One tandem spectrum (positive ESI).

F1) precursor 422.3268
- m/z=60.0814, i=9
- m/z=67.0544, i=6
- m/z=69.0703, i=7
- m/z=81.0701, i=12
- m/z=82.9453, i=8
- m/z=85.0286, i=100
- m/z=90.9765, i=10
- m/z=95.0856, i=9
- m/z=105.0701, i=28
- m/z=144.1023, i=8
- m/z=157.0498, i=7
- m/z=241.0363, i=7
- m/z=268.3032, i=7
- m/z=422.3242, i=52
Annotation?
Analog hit: CAR 18:2 | [M+H]+ | delta -2.0157 | -H2. Ion C25H44NO4+, neutral C25H43NO4. The link is tentative. Retention 6.1 min.
Assigned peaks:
60.0814 C3H10N+
67.0544 C5H7+
69.0703 C5H9+
81.0701 C6H9+
85.0286 C4H5O2+
95.0856 C7H11+
144.1023 C7H14NO2+
157.0498 C7H9O4+
422.3242 precursor
